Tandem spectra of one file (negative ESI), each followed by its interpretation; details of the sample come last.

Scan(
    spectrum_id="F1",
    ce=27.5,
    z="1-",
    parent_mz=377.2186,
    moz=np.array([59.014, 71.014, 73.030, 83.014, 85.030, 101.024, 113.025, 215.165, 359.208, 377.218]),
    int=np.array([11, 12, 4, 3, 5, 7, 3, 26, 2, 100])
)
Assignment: Ion C18H33O8-, likely [M-H]- of C18H34O8; structure open. (p = 1.00).
Peak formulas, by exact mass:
59.014 C2H3O2-
71.014 C3H3O2-
73.030 C3H5O2-
83.014 C4H3O2-
85.030 C4H5O2-
101.024 C4H5O3-
113.025 C5H5O3-
215.165 C12H23O3-
359.208 C18H31O7-
377.218 C18H33O8- precursor

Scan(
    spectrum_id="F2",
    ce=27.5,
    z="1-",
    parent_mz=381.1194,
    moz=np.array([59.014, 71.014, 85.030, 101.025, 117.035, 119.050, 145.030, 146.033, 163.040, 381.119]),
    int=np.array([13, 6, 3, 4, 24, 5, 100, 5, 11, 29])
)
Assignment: Ion C18H21O9-, likely [M-H]- of C18H22O9; structure open. (p = 0.98).
Peak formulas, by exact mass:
59.014 C2H3O2-
71.014 C3H3O2-
101.025 C4H5O3-
117.035 C8H5O-
119.050 C8H7O-
145.030 C9H5O2-
163.040 C9H7O3-
381.119 C18H21O9- precursor

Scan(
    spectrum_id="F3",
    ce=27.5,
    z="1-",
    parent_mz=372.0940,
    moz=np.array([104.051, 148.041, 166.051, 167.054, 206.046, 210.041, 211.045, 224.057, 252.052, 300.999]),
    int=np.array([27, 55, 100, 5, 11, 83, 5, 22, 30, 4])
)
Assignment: Ion C15H18NO10-, likely [M-H]- of C15H19NO10; structure open. (p = 0.92).
Peak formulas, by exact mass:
104.051 C7H6N-
148.041 C8H6NO2-
166.051 C8H8NO3-
206.046 C10H8NO4-
210.041 C9H8NO5-
224.057 C10H10NO5-
252.052 C11H10NO6-

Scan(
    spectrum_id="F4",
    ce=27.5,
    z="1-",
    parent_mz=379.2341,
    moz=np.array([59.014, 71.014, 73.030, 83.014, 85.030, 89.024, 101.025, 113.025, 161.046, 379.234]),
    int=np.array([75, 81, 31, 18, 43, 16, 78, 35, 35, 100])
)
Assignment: Ion C18H35O8-, likely [M-H]- of C18H36O8; structure open. (p = 0.99).
Peak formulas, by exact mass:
59.014 C2H3O2-
71.014 C3H3O2-
73.030 C3H5O2-
83.014 C4H3O2-
85.030 C4H5O2-
89.024 C3H5O3-
101.025 C4H5O3-
113.025 C5H5O3-
161.046 C6H9O5-
379.234 C18H35O8- precursor

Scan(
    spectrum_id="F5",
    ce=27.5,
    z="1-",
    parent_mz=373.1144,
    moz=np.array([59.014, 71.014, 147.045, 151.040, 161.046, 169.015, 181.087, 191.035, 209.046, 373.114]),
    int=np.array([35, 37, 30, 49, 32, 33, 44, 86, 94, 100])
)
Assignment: Ion C16H21O10-, likely [M-H]- of C16H22O10; structure open. (p = 0.80).
Peak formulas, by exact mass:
59.014 C2H3O2-
71.014 C3H3O2-
147.045 C9H7O2-
151.040 C8H7O3-
161.046 C6H9O5-
169.015 C7H5O5-
181.087 C10H13O3-
191.035 C10H7O4-
209.046 C10H9O5-
373.114 C16H21O10- precursor

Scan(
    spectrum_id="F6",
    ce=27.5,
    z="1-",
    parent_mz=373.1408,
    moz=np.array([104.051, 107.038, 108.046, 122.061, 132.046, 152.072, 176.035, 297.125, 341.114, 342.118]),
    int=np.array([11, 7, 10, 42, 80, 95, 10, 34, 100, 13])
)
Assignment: Ion C19H21N2O6-, likely [M-H]- of C19H22N2O6; structure open. (p = 0.90).
Peak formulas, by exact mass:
104.051 C7H6N-
108.046 C6H6NO-
122.061 C7H8NO-
132.046 C8H6NO-
152.072 C8H10NO2-
176.035 C9H6NO3-
297.125 C17H17N2O3-
341.114 C18H17N2O5-

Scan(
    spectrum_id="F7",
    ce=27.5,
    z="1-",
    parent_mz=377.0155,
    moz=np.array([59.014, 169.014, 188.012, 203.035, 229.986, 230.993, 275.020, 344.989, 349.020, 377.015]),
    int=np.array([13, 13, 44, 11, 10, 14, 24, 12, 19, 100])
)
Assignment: Ion C16H9O11-, likely [M-H]- of C16H10O11; structure open. (p = 0.98).
Peak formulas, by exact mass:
275.020 C13H7O7-
349.020 C15H9O10-
377.015 C16H9O11- precursor

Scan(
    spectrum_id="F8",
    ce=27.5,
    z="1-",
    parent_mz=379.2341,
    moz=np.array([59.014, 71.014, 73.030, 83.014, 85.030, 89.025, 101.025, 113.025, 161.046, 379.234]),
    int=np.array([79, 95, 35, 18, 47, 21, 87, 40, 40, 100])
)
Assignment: Ion C18H35O8-, likely [M-H]- of C18H36O8; structure open. (p = 0.99).
Peak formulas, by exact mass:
59.014 C2H3O2-
71.014 C3H3O2-
73.030 C3H5O2-
83.014 C4H3O2-
85.030 C4H5O2-
89.025 C3H5O3-
101.025 C4H5O3-
113.025 C5H5O3-
161.046 C6H9O5-
379.234 C18H35O8- precursor

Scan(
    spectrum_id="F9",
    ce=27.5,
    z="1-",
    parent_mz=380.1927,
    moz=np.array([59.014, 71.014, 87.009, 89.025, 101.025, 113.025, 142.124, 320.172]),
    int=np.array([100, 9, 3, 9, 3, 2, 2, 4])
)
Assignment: Ion C16H30NO9-, likely [M-H]- of C16H31NO9; structure open. (p = 0.86).
Peak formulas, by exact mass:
59.014 C2H3O2-
71.014 C3H3O2-
89.025 C3H5O3-
320.172 C14H26NO7-
Ranked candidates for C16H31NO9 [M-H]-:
0.11 CC1C(O)C(O)C(O)CN1CCCCOC1OC(CO)C(O)C(O)C1O
0.89 none of these

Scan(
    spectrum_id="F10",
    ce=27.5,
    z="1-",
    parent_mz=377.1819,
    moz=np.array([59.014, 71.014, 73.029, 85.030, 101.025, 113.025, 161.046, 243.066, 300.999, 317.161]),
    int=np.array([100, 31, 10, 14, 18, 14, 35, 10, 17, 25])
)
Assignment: Composition C17H29O9-; not identified further. (p = 0.99).
Peak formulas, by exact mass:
59.014 C2H3O2-
71.014 C3H3O2-
73.029 C3H5O2-
85.030 C4H5O2-
101.025 C4H5O3-
113.025 C5H5O3-
161.046 C6H9O5-
317.161 C15H25O7-

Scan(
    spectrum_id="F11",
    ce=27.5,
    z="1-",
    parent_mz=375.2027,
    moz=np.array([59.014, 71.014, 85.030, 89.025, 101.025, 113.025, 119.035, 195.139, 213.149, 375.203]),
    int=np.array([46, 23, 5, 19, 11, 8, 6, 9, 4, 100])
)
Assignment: Composition C18H31O8-; not identified further. (p = 1.00).
Peak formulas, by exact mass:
59.014 C2H3O2-
71.014 C3H3O2-
85.030 C4H5O2-
89.025 C3H5O3-
101.025 C4H5O3-
113.025 C5H5O3-
119.035 C4H7O4-
195.139 C12H19O2-
213.149 C12H21O3-
375.203 C18H31O8- precursor

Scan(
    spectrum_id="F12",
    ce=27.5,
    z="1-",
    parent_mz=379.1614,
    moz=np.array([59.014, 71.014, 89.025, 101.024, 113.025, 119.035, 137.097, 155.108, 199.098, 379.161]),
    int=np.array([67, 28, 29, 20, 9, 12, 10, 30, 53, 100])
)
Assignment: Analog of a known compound (CC1=C(COC2OC(CO)C(O)C(O)C2O)C(C(CO)C(=O)O)CC1); mass difference +18.0106, +H2O. That gives C16H27O10-. The scaffold is a hypothesis.
Peak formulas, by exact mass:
59.014 C2H3O2-
71.014 C3H3O2-
89.025 C3H5O3-
101.024 C4H5O3-
113.025 C5H5O3-
119.035 C4H7O4-
137.097 C9H13O-
199.098 C10H15O4-
379.161 C16H27O10- precursor

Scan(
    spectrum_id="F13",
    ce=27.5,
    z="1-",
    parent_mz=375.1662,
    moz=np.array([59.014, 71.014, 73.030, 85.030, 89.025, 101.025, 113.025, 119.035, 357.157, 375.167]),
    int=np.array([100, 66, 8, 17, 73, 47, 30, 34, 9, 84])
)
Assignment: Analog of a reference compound (CC1=C(COC2OC(CO)C(O)C(O)C2O)C(C(CO)C(=O)O)CC1); mass difference +14.0157, +CH2. That gives C17H28O9 ([M-H]-). Suggests one more CH2 (methylated form or homolog).
Peak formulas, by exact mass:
59.014 C2H3O2-
71.014 C3H3O2-
73.030 C3H5O2-
85.030 C4H5O2-
89.025 C3H5O3-
101.025 C4H5O3-
113.025 C5H5O3-
119.035 C4H7O4-
357.157 C17H25O8-
375.167 C17H27O9- precursor

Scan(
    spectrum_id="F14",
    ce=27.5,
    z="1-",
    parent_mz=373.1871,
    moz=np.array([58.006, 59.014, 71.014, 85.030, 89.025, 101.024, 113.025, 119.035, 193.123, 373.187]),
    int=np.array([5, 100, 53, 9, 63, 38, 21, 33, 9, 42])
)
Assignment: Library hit: 2-[2-[(Z)-pent-2-enyl]-3-[3,4,5-trihydroxy-6-(hydroxymethyl)oxan-2-yl]oxycyclopentyl]acetic acid; C18H30O8; [M-H]-; CCC=CCC1C(CC(=O)O)CCC1OC1OC(CO)C(O)C(O)C1O. A positional isomer or stereoisomer could give the same spectrum.
Peak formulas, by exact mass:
59.014 C2H3O2-
71.014 C3H3O2-
85.030 C4H5O2-
89.025 C3H5O3-
101.024 C4H5O3-
113.025 C5H5O3-
119.035 C4H7O4-
193.123 C12H17O2-
373.187 C18H29O8- precursor

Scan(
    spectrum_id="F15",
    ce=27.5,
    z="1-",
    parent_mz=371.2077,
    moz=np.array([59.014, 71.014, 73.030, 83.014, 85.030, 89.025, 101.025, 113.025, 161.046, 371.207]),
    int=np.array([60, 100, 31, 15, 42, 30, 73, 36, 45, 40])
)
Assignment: Ion C19H31O7-, likely [M-H]- of C19H32O7; structure open. (p = 0.99).
Peak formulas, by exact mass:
59.014 C2H3O2-
71.014 C3H3O2-
73.030 C3H5O2-
83.014 C4H3O2-
85.030 C4H5O2-
89.025 C3H5O3-
101.025 C4H5O3-
113.025 C5H5O3-
161.046 C6H9O5-
371.207 C19H31O7- precursor

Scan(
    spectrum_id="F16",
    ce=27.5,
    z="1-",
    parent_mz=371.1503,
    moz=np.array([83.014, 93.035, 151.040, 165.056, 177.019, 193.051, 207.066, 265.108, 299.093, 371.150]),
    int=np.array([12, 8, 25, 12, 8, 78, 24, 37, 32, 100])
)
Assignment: Ion C21H23O6-, likely [M-H]- of C21H24O6; structure open. (p = 0.84).
Peak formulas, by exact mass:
83.014 C4H3O2-
93.035 C6H5O-
151.040 C8H7O3-
165.056 C9H9O3-
177.019 C9H5O4-
193.051 C10H9O4-
207.066 C11H11O4-
265.108 C14H17O5-
299.093 C17H15O5-
371.150 C21H23O6- precursor

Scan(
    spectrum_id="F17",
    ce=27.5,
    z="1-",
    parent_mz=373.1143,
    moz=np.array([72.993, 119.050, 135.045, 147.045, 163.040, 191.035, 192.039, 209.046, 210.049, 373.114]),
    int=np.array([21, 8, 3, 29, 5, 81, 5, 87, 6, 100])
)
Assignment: Ion C16H21O10-, likely [M-H]- of C16H22O10; structure open. (p = 0.98).
Peak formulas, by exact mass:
72.993 C2HO3-
119.050 C8H7O-
147.045 C9H7O2-
163.040 C9H7O3-
191.035 C10H7O4-
209.046 C10H9O5-
373.114 C16H21O10- precursor

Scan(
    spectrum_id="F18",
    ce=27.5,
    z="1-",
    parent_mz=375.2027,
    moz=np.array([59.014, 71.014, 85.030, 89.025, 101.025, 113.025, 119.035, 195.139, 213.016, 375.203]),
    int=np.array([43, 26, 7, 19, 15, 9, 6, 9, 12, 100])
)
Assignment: Ion C18H31O8-, likely [M-H]- of C18H32O8; structure open. (p = 0.98).
Peak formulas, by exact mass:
59.014 C2H3O2-
71.014 C3H3O2-
85.030 C4H5O2-
89.025 C3H5O3-
101.025 C4H5O3-
113.025 C5H5O3-
119.035 C4H7O4-
195.139 C12H19O2-
375.203 C18H31O8- precursor
Ranked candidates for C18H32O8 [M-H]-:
0.25 O=C(O)CCCCCCCC=CCCOC1OC(CO)C(O)C(O)C1O
0.75 none of these

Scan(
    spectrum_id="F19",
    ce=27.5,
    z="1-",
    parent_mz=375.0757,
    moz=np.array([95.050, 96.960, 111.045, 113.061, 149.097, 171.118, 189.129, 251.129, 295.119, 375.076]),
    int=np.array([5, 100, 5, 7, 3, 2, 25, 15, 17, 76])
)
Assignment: Level 4: C15H20O9S | [M-H]-.
Peak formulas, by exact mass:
95.050 C6H7O-
96.960 HO4S-
111.045 C6H7O2-
113.061 C6H9O2-
189.129 C13H17O-
251.129 C14H19O4-
295.119 C15H19O6-
375.076 C15H19O9S- precursor

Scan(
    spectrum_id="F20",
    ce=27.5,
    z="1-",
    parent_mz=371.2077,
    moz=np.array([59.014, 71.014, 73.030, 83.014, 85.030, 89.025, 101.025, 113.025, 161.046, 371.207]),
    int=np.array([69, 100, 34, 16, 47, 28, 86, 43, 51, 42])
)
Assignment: Ion C19H31O7-, likely [M-H]- of C19H32O7; structure open. (p = 0.99).
Peak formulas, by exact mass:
59.014 C2H3O2-
71.014 C3H3O2-
73.030 C3H5O2-
83.014 C4H3O2-
85.030 C4H5O2-
89.025 C3H5O3-
101.025 C4H5O3-
113.025 C5H5O3-
161.046 C6H9O5-
371.207 C19H31O7- precursor

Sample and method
Species named by the depositors: Punica granatum
Mass spectrometer: Q Exactive
Dataset: Reference metabolome of Punica granatum, several tissues, redundant spectra removed
